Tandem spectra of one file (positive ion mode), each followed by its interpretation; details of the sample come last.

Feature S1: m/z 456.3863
109.1007 (42, C8H13+), 191.1796 (94), 205.1943 (61, C15H25+), 217.1955 (41, C16H25+), 229.1591 (43, C16H21O+), 233.1536 (277, C15H21O2+), 421.3468 (654, C30H45O+ (H2O + NH3 lost)), 422.3502 (150), 439.3581 (999, C30H47O2+ (NH3 lost)), 440.3606 (255), 456.3835 (265, C30H50NO2+ precursor)
ID: The ion is C30H50NO2+. (p = 1.00). It comes off at 15.1 min.

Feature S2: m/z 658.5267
95.0854 (95, C7H11+), 109.1001 (77), 121.1011 (105), 139.1127 (93), 165.1266 (78, C11H17O+), 183.1011 (248, C10H15O3+), 239.1655 (102, C14H23O3+), 239.2366 (116, C16H31O+), 241.1441 (599, C13H21O4+), 255.1593 (95, C14H23O4+), 275.2008 (79, C18H27O2+), 313.2737 (999, C19H37O3+), 314.2769 (118), 367.2490 (74), 467.3742 (699, C28H51O5+), 468.3765 (123), 477.3925 (69), 479.3725 (356)
ID: Ion C37H72NO8+, likely [M+NH4]+ of C37H68O8; structure open. (p = 0.97). It comes off at 15.0 min.

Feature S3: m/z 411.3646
95.0863 (69, C7H11+), 123.1176 (53), 137.1322 (62, C10H17+), 145.1011 (75, C11H13+), 147.1169 (82, C11H15+), 157.1015 (137, C12H13+), 159.1171 (190, C12H15+), 173.1333 (136, C13H17+), 175.1105 (120), 185.1330 (72, C14H17+), 199.1493 (54, C15H19+), 211.1483 (54, C16H19+), 253.1939 (80, C19H25+), 281.2275 (55, C21H29+), 383.3669 (86, C28H47+ (CO lost)), 393.3517 (763, C29H45+ (H2O lost)), 394.3542 (201), 411.3625 (999, C29H47O+ precursor)
ID: The ion is C29H47O+. Class: Steroids and steroid derivatives. (p = 1.00). It comes off at 15.0 min.

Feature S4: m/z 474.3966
109.1003 (60, C8H13+), 189.1630 (50), 191.1796 (81), 203.1777 (50), 205.1953 (105, C15H25+), 219.2098 (53, C16H27+), 367.3032 (83), 379.3006 (88, C27H39O+ (C3H13NO2 lost)), 381.3136 (188, C27H41O+ (C3H11NO2 lost)), 399.3214 (98), 421.3453 (411, C30H45O+ (2 H2O + NH3 lost)), 422.3501 (122), 439.3573 (815, C30H47O2+ (H2O + NH3 lost)), 440.3592 (179), 456.3773 (50), 457.3669 (999, C30H49O3+ (NH3 lost)), 458.3727 (186), 474.3954 (375, C30H52NO3+ precursor)
ID: The ion is C30H52NO3+. (p = 1.00). It comes off at 15.2 min.

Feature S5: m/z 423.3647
109.1013 (63, C8H13+), 121.1012 (59), 135.1170 (45), 137.1325 (54, C10H17+), 161.1340 (48), 163.1496 (49), 177.1636 (46, C13H21+), 191.1801 (145), 203.1797 (142), 205.1586 (57, C14H21O+), 205.1950 (77, C15H25+), 217.1958 (140, C16H25+), 219.1749 (120, C15H23O+), 259.2065 (58, C18H27O+), 327.2679 (275, C23H35O+ (C7H12 lost)), 339.2683 (73, C24H35O+ (C6H12 lost)), 405.3506 (95, C30H45+ (H2O lost)), 423.3624 (999, C30H47O+ precursor)
ID: Best ion formula, uncertain: C30H47O+. (p = 0.88). It comes off at 15.1 min.

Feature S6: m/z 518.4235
95.0861 (84, C7H11+), 109.1008 (119, C8H13+), 123.1171 (101), 149.1326 (91), 191.1788 (131), 205.1950 (225, C15H25+), 229.1964 (115, C17H25+), 289.2169 (160, C19H29O2+), 357.2786 (88, C24H37O2+), 407.3682 (98, C30H47+), 423.3632 (262, C30H47O+ (C2H9NO3 lost)), 441.3734 (999, C30H49O2+ (C2H7NO2 lost)), 442.3747 (184), 467.3899 (450), 483.3856 (487, C32H51O3+ (H2O + NH3 lost)), 484.3881 (76), 501.3941 (311, C32H53O4+ (NH3 lost)), 518.4190 (357, C32H56NO4+ precursor)
ID: Ion C32H56NO4+, likely [M+NH4]+ of C32H52O4; structure open. (p = 0.96). It comes off at 15.3 min.

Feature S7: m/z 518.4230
95.0870 (89), 109.1012 (183, C8H13+), 123.1178 (61), 137.1319 (64, C10H17+), 149.1342 (68), 191.1796 (236), 203.1815 (91), 205.1956 (391, C15H25+), 217.1953 (107, C16H25+), 219.2117 (108, C16H27+), 357.2814 (69), 423.3615 (174, C30H47O+ (C2H9NO3 lost)), 441.3733 (999, C30H49O2+ (C2H7NO2 lost)), 442.3785 (221), 483.3867 (78), 501.3950 (419, C32H53O4+ (NH3 lost)), 502.3925 (87), 518.4197 (374, C32H56NO4+ precursor)
ID: Ion C32H56NO4+, likely [M+NH4]+ of C32H52O4; structure open. (p = 0.94). It comes off at 15.3 min.

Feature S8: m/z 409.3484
95.0859 (49, C7H11+), 109.1020 (56, C8H13+), 111.1169 (70, C8H15+), 119.0846 (79, C9H11+), 123.1180 (53), 145.1013 (187, C11H13+), 159.1168 (213, C12H15+), 185.1325 (73, C14H17+), 191.1797 (71), 199.1503 (59), 203.1798 (70), 213.1644 (63, C16H21+), 217.1944 (87, C16H25+), 229.1952 (90, C17H25+), 323.2733 (867, C24H35+ (C5H10O lost)), 324.2777 (190), 391.3374 (159, C29H43+ (H2O lost)), 409.3469 (999, C29H45O+ precursor)
ID: The ion is C29H45O+. (p = 0.99). It comes off at 15.3 min.

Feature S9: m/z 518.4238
95.0860 (84, C7H11+), 109.1011 (107, C8H13+), 123.1168 (113), 135.1175 (73), 161.1324 (69), 191.1786 (92), 229.1954 (276, C17H25+), 241.1947 (126, C18H25+), 289.2157 (353, C19H29O2+), 301.2163 (188, C20H29O2+), 407.3664 (201, C30H47+), 423.3632 (112, C30H47O+ (C2H9NO3 lost)), 441.3737 (612, C30H49O2+ (C2H7NO2 lost)), 442.3781 (125), 467.3890 (873), 468.3932 (182), 483.3847 (999, C32H51O3+ (H2O + NH3 lost)), 484.3877 (225)
ID: Ion C32H56NO4+, likely [M+NH4]+ of C32H52O4; structure open. (p = 0.90). It comes off at 15.3 min.

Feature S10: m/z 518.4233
95.0858 (76, C7H11+), 109.1012 (45, C8H13+), 123.1174 (41), 137.1329 (182, C10H17+), 149.1328 (43), 151.1479 (55, C11H19+), 191.1792 (84), 193.1965 (41), 203.1800 (42), 205.1940 (57, C15H25+), 423.3622 (47, C30H47O+ (C2H9NO3 lost)), 441.3734 (999, C30H49O2+ (C2H7NO2 lost)), 441.4331 (41), 442.3757 (196), 483.3808 (47, C32H51O3+ (H2O + NH3 lost))
ID: The ion is C32H56NO4+. Class: Prenol lipids. (p = 1.00). It comes off at 15.0 min.

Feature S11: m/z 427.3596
95.0854 (77, C7H11+), 109.1016 (80, C8H13+), 121.1019 (46), 123.1164 (31), 135.1176 (38), 149.1326 (44), 163.1468 (31), 191.1787 (54), 205.1953 (315, C15H25+), 206.1979 (34), 217.1957 (100, C16H25+), 223.1689 (61, C14H23O2+), 231.2108 (58, C17H27+), 245.2265 (31, C18H29+), 331.2620 (43, C22H35O2+ (C7H12 lost)), 409.3459 (32, C29H45O+ (H2O lost)), 411.3831 (31), 427.3576 (999, C29H47O2+ precursor)
ID: The ion is C29H47O2+. (p = 0.99). It comes off at 15.1 min.

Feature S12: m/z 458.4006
109.1014 (48, C8H13+), 177.1631 (48, C13H21+), 191.1795 (93), 203.1788 (84), 205.1948 (77, C15H25+), 217.1951 (60, C16H25+), 219.1740 (89, C15H23O+), 405.3531 (44, C30H45+ (2 H2O + NH3 lost)), 422.3493 (65), 423.3629 (454, C30H47O+ (H2O + NH3 lost)), 424.3652 (98), 440.3611 (192), 441.3734 (999, C30H49O2+ (NH3 lost)), 442.3766 (216)
ID: The ion is C30H52NO2+. (p = 1.00). It comes off at 15.1 min.

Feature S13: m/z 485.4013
121.1008 (50), 133.1021 (65), 149.1328 (60), 189.1639 (62), 191.1800 (703), 192.1807 (62), 203.1794 (111), 205.1951 (68, C15H25+), 217.1952 (191, C16H25+), 233.1891 (60, C16H25O+), 235.2049 (68, C16H27O+), 407.3655 (75, C30H47+ (C2H6O3 lost)), 425.3778 (999, C30H49O+ (C2H4O2 lost)), 426.3811 (192), 467.3674 (68), 467.3880 (75, C32H51O2+ (H2O lost)), 467.3971 (62), 485.3980 (323, C32H53O3+ precursor)
ID: Ion C32H53O3+, likely [M+H]+ of C32H52O3; structure open. Class: Prenol lipids. (p = 0.99). It comes off at 15.0 min.

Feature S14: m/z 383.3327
95.0862 (60, C7H11+), 109.1019 (55, C8H13+), 119.0854 (102, C9H11+), 121.1012 (63), 133.1015 (59), 135.1175 (71), 147.1178 (54, C11H15+), 149.1323 (90), 159.1156 (76), 161.1324 (105), 163.1493 (53), 175.1485 (256), 191.1794 (300), 203.1791 (54), 205.1959 (58, C15H25+), 245.2274 (53, C18H29+), 365.3220 (111, C27H41+ (H2O lost)), 383.3312 (999, C27H43O+ precursor)
ID: The ion is C27H43O+. (p = 0.99). It comes off at 15.2 min.

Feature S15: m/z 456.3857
95.0857 (52, C7H11+), 109.1015 (51, C8H13+), 123.1165 (41), 135.1158 (40), 149.1313 (45), 163.1115 (68, C11H15O+), 191.1437 (55, C13H19O+), 191.1785 (102), 203.1793 (91), 205.1955 (96, C15H25+), 217.1576 (44, C15H21O+), 217.1928 (53), 231.2095 (45, C17H27+), 421.3464 (550, C30H45O+ (H2O + NH3 lost)), 422.3510 (146), 439.3583 (700, C30H47O2+ (NH3 lost)), 440.3612 (152), 456.3834 (999, C30H50NO2+ precursor)
ID: The ion is C30H50NO2+. (p = 1.00). It comes off at 15.3 min.

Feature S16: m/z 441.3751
95.0855 (56, C7H11+), 109.1011 (73, C8H13+), 121.1011 (66), 135.1170 (59), 149.1320 (64), 161.1328 (53), 177.1631 (50, C13H21+), 189.1642 (54), 191.1793 (130), 203.1795 (134), 205.1590 (55, C14H21O+), 205.1943 (88, C15H25+), 217.1954 (138, C16H25+), 325.2883 (82, C24H37+), 407.3663 (63), 423.3634 (446, C30H47O+ (H2O lost)), 424.3678 (100), 441.3733 (999, C30H49O2+ precursor)
ID: The ion is C30H49O2+. Class: Prenol lipids. (p = 1.00). It comes off at 15.2 min.

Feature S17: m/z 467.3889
95.0845 (83, C7H11+), 109.1005 (110, C8H13+), 137.1306 (81), 163.1494 (80), 189.1634 (193), 191.1793 (169), 203.1799 (165), 205.1956 (178, C15H25+), 217.1964 (211, C16H25+), 229.1577 (126, C16H21O+), 229.1947 (91, C17H25+), 231.2099 (91, C17H27+), 269.2252 (200, C20H29+), 329.2479 (206, C22H33O2+), 357.2805 (77, C24H37O2+), 407.3675 (402, C30H47+ (C2H4O2 lost)), 427.3583 (999, C29H47O2+ (C3H4 lost)), 435.3249 (162)
ID: The ion is C32H51O2+. (p = 0.94). It comes off at 15.2 min.

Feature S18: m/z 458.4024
95.0858 (54, C7H11+), 109.1012 (68, C8H13+), 143.1068 (79, C8H15O2+), 149.1322 (44), 191.1795 (151), 203.1800 (125), 205.1954 (170, C15H25+), 217.1952 (132, C16H25+), 223.1694 (82, C14H23O2+), 231.2102 (71, C17H27+), 237.1842 (47, C15H25O2+), 245.2256 (58, C18H29+), 249.1856 (50, C16H25O2+), 299.2732 (108, C22H35+), 313.2887 (57, C23H37+), 423.3625 (159, C30H47O+ (H2O + NH3 lost)), 441.3748 (999, C30H49O2+ (NH3 lost)), 442.3769 (193)
ID: The ion is C30H52NO2+. (p = 0.99). It comes off at 15.1 min.

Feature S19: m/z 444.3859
205.1954 (109, C15H25+), 425.3768 (47), 427.3581 (999, C29H47O2+ (NH3 lost)), 428.3611 (229), 444.3916 (58)
ID: The ion is C29H50NO2+. (p = 1.00). It comes off at 15.3 min.

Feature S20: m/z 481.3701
191.1799 (22), 217.1566 (53), 217.1892 (23), 277.1817 (19), 403.3330 (26), 421.3474 (475, C30H45O+ (C2H4O2 lost)), 422.3527 (95), 439.3560 (21, C30H47O2+ (C2H2O lost)), 445.3651 (20), 463.3697 (96), 464.3779 (48), 481.3681 (999, C32H49O3+ precursor)
ID: The ion is C32H49O3+. Class: Prenol lipids. (p = 0.91). It comes off at 15.3 min.

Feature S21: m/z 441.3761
95.0858 (65, C7H11+), 109.1012 (83, C8H13+), 123.1168 (42), 167.1061 (47, C10H15O2+), 191.1794 (103), 203.1799 (119), 205.1955 (260, C15H25+), 217.1953 (129, C16H25+), 223.1691 (73, C14H23O2+), 231.2125 (61), 237.1857 (63, C15H25O2+), 245.2259 (54, C18H29+), 249.1844 (56, C16H25O2+), 299.2730 (86, C22H35+), 313.2891 (56, C23H37+), 371.2949 (46, C25H39O2+ (C5H10 lost)), 423.3615 (74, C30H47O+ (H2O lost)), 441.3756 (999, C30H49O2+ precursor)
ID: The ion is C30H49O2+. Possibly formed in the source. (p = 1.00). It comes off at 15.1 min.

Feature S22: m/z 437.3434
95.0854 (31, C7H11+), 109.1019 (38, C8H13+), 121.0997 (27), 123.1181 (39), 135.1167 (32), 137.1304 (29), 191.1794 (36), 199.1500 (45), 205.1949 (161, C15H25+), 215.1786 (26, C16H23+), 233.1554 (46), 311.2729 (91, C23H35+), 339.3067 (46, C25H39+ (C5H6O2 lost)), 349.2896 (106, C26H37+ (C4H8O2 lost)), 419.3324 (130, C30H43O+ (H2O lost)), 420.3337 (29), 421.3457 (38), 437.3417 (999, C30H45O2+ precursor)
ID: The ion is C30H45O2+. (p = 0.92). It comes off at 15.1 min.

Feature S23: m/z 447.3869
173.1323 (40, C13H17+), 383.3672 (66, C28H47+ (CH2O2 + H2O lost)), 393.3536 (476, C29H45+ (3 H2O lost)), 394.3558 (115), 411.3645 (999, C29H47O+ (2 H2O lost)), 412.3669 (194), 429.3733 (201, C29H49O2+ (H2O lost)), 430.3751 (44)
ID: Level 3: related to the [M+H]+ ion of cholestan-6-oxo-3,5-diol (LMST01010126), CC(C)CCCC(C)C1CCC2C3CC(=O)C4(O)CC(O)CCC4(C)C3CCC12C, with +C2H4 (+28.0313 Da). Formula C29H50O3, [M+H]+. The scaffold is a hypothesis. It comes off at 15.0 min.

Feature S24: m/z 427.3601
95.0857 (38, C7H11+), 109.1013 (37, C8H13+), 121.1013 (33), 123.1180 (24), 137.1332 (29, C10H17+), 149.1323 (31), 181.1225 (57, C11H17O2+), 191.1798 (38), 205.1954 (153, C15H25+), 209.1541 (81, C13H21O2+), 217.1951 (81, C16H25+), 231.2108 (48, C17H27+), 235.1696 (26, C15H23O2+), 245.2266 (93, C18H29+), 249.1846 (27, C16H25O2+), 263.2006 (35, C17H27O2+), 275.2008 (31, C18H27O2+), 427.3592 (999, C29H47O2+ precursor)
ID: The ion is C29H47O2+. (p = 1.00). It comes off at 15.2 min.

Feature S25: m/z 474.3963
109.1014 (98, C8H13+), 159.1171 (82, C12H15+), 177.1271 (95, C12H17O+), 191.1799 (180), 193.1232 (88, C12H17O2+), 203.1789 (134), 205.1956 (384, C15H25+), 217.1949 (103, C16H25+), 273.2567 (141, C20H33+), 363.3032 (154, C27H39+), 381.3140 (543, C27H41O+ (C3H11NO2 lost)), 382.3179 (100), 399.3268 (548, C27H43O2+ (C3H9NO lost)), 400.3299 (118), 439.3564 (170, C30H47O2+ (H2O + NH3 lost)), 457.3688 (999, C30H49O3+ (NH3 lost)), 458.3721 (231), 474.3918 (102, C30H52NO3+ precursor)
ID: The ion is C30H52NO3+. (p = 1.00). It comes off at 15.1 min.

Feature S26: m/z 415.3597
95.0858 (103, C7H11+), 109.1011 (94, C8H13+), 123.1166 (61), 141.0915 (89, C8H13O2+), 149.1342 (66), 177.1626 (55), 191.1800 (61), 205.1950 (329, C15H25+), 217.1962 (81, C16H25+), 219.2109 (59, C16H27+), 339.3035 (106, C25H39+ (C3H8O2 lost)), 357.3159 (710, C25H41O+ (C3H6O lost)), 358.3177 (129), 365.3213 (94, C27H41+ (CH6O2 lost)), 383.3304 (259, C27H43O+ (CH4O lost)), 384.3332 (53), 397.3445 (67, C28H45O+ (H2O lost)), 415.3571 (999, C28H47O2+ precursor)
ID: The ion is C28H47O2+. (p = 0.99). It comes off at 15.1 min.

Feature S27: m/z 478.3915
173.0957 (80, C12H13O+), 193.0864 (43, C11H13O3+), 335.3320 (105, C23H43O+), 383.3302 (100, C27H43O+ (C2H9NO3 lost)), 401.3412 (130, C27H45O2+ (C2H7NO2 lost)), 425.3414 (55, C29H45O2+ (2 H2O + NH3 lost)), 443.3521 (428, C29H47O3+ (H2O + NH3 lost)), 444.3571 (74), 461.3638 (999, C29H49O4+ (NH3 lost)), 462.3652 (202)
ID: The ion is C29H52NO4+. (p = 1.00). It comes off at 15.3 min.

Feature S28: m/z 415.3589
95.0856 (78, C7H11+), 109.1011 (68, C8H13+), 123.1167 (60), 141.0907 (87, C8H13O2+), 149.1328 (56), 177.1635 (48, C13H21+), 191.1790 (53), 205.1949 (311, C15H25+), 217.1939 (85, C16H25+), 219.2109 (57, C16H27+), 339.3053 (94, C25H39+ (C3H8O2 lost)), 357.3155 (799, C25H41O+ (C3H6O lost)), 358.3193 (149), 365.3209 (90, C27H41+ (CH6O2 lost)), 383.3310 (323, C27H43O+ (CH4O lost)), 384.3355 (56), 397.3448 (52, C28H45O+ (H2O lost)), 415.3571 (999, C28H47O2+ precursor)
ID: The ion is C28H47O2+. (p = 0.99). It comes off at 15.1 min.

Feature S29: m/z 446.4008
95.0865 (104), 109.1001 (43), 133.0997 (47), 135.1181 (48), 159.1170 (45, C12H15+), 179.0712 (72), 205.1961 (86, C15H25+), 206.1976 (48), 384.3386 (44), 393.3506 (137, C29H45+ (2 H2O + NH3 lost)), 394.3627 (84), 397.3470 (221, C28H45O+ (CH7NO lost)), 411.3643 (349, C29H47O+ (H2O + NH3 lost)), 412.3690 (594, C29H48O+•), 413.3728 (154), 428.3631 (448, C29H48O2+•), 429.3709 (999, C29H49O2+ (NH3 lost)), 430.3761 (176)
ID: The ion is C29H52NO2+. (p = 0.98). It comes off at 15.2 min.

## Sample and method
Source given for the study: eudicotyledons
Instrument: Maxis II q-TOF
Preparation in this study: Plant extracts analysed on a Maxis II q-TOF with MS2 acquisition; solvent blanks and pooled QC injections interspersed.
Project: Various plant parts
Keywords: Euphorbia, LC-MS
